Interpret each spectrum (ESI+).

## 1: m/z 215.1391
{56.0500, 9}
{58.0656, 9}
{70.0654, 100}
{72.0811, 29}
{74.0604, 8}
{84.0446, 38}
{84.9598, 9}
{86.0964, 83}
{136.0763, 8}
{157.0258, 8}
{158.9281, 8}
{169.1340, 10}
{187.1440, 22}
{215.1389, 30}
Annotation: The ion is C10H19N2O3+. RT 35 s.
Ranked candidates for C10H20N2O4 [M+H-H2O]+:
  Thr-Ile, CCC(C)C(NC(=O)C(N)C(C)O)C(=O)O (12%)
  not listed (88%)
Fragment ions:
  56.0500 = C3H6N+ loss of C7H13NO3
  58.0656 = C3H8N+ loss of C7H11NO3
  70.0654 = C4H8N+ loss of C6H11NO3
  72.0811 = C4H10N+ loss of C6H9NO3
  74.0604 = C3H8NO+ loss of C7H11NO2
  84.0446 = C4H6NO+ loss of C6H13NO2
  86.0964 = C5H12N+ loss of C5H7NO3
  136.0763 = C8H10NO+ loss of C2H9NO2
  169.1340 = C9H17N2O+ loss of CH2O2
  187.1440 = C9H19N2O2+ loss of CO
  215.1389 = C10H19N2O3+ (precursor)

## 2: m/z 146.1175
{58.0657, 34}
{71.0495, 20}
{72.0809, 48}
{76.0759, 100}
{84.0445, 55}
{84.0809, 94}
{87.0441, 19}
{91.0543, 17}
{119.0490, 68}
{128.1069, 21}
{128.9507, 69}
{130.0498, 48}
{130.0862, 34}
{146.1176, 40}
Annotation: The ion is C7H16NO2+. RT 36 s.
Fragment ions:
  58.0657 = C3H8N+ loss of C4H8O2
  71.0495 = C4H7O+ loss of C3H9NO
  72.0809 = C4H10N+ loss of C3H6O2
  76.0759 = C3H10NO+ loss of C4H6O
  84.0445 = C4H6NO+ loss of C3H10O
  84.0809 = C5H10N+ loss of C2H6O2
  87.0441 = C4H7O2+ loss of C3H9N
  128.1069 = C7H14NO+ loss of H2O
  130.0862 = C6H12NO2+ loss of CH4
  146.1176 = C7H16NO2+ (precursor)

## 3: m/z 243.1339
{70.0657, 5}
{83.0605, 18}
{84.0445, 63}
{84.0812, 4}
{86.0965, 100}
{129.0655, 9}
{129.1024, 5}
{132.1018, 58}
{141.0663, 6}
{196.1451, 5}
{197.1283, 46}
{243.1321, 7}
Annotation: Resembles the [M+H]+ spectrum of Pyroglutamylvaline (CC(C)C(NC(=O)C1CCC(=O)N1)C(=O)O, m/z 229.1183); the precursor differs by +CH2. (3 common, 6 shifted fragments) So [M+H]+ of C11H18N2O4. Reads as one more CH2 (methylated form or homolog). The scaffold is a hypothesis. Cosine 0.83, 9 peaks. RT 37 s.
Fragment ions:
  70.0657 = C4H8N+ loss of C7H11NO4
  84.0445 = C4H6NO+ loss of C7H13NO3
  84.0812 = C5H10N+ loss of C6H9NO4
  86.0965 = C5H12N+ loss of C6H7NO4
  129.0655 = C5H9N2O2+ loss of C6H10O2
  132.1018 = C6H14NO2+ loss of C5H5NO2
  197.1283 = C10H17N2O2+ loss of CH2O2
  243.1321 = C11H19N2O4+ (precursor)

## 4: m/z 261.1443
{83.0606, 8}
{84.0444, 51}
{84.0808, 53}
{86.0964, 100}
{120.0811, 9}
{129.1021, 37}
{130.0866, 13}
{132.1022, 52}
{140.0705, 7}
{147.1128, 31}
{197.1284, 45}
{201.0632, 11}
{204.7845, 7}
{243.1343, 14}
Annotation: C11H21N2O5+; most likely C11H20N2O5 as [M+H]+. No structure assigned. Class: Carboxylic acids and derivatives. RT 38 s.
Ranked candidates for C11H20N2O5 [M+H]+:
  Glu-Leu, CC(C)CC(NC(=O)C(N)CCC(=O)O)C(=O)O (18%)
  glutamylisoleucine, CCC(C)C(NC(=O)C(N)CCC(=O)O)C(=O)O (10%)
  not listed (72%)
Fragment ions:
  83.0606 = C4H7N2+ loss of C7H14O5
  84.0444 = C4H6NO+ loss of C7H15NO4
  84.0808 = C5H10N+ loss of C6H11NO5
  86.0964 = C5H12N+ loss of C6H9NO5
  120.0811 = C8H10N+ loss of C3H11NO5
  129.1021 = C6H13N2O+ loss of C5H8O4
  130.0866 = C6H12NO2+ loss of C5H9NO3
  132.1022 = C6H14NO2+ loss of C5H7NO3
  140.0705 = C7H10NO2+ loss of C4H11NO3
  147.1128 = C6H15N2O2+ loss of C5H6O3
  197.1284 = C10H17N2O2+ loss of CH2O2 + H2O
  201.0632 = C8H11NO5+•
  243.1343 = C11H19N2O4+ loss of H2O

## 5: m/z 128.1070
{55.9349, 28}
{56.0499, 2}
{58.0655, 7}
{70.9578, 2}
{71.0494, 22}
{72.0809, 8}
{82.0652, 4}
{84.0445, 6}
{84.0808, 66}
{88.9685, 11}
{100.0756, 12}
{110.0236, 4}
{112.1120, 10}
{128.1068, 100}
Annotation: The ion is C7H14NO+. RT 39 s.
Fragment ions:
  58.0655 = C3H8N+ loss of C4H6O
  71.0494 = C4H7O+ loss of C3H7N
  72.0809 = C4H10N+ loss of C3H4O
  82.0652 = C5H8N+ loss of C2H6O
  84.0445 = C4H6NO+ loss of C3H8
  84.0808 = C5H10N+ loss of C2H4O
  100.0756 = C5H10NO+ loss of C2H4
  128.1068 = C7H14NO+ (precursor)

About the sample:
Source: Rattus norvegicus
Instrument: Q Exactive
Preparation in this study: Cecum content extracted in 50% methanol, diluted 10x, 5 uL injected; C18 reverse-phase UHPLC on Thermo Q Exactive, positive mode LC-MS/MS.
Setting: site NY
Extract: 50% MeOH
Method: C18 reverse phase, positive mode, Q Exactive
Material: cecum
Title: CMI - SEED - Cecum Metabolomics
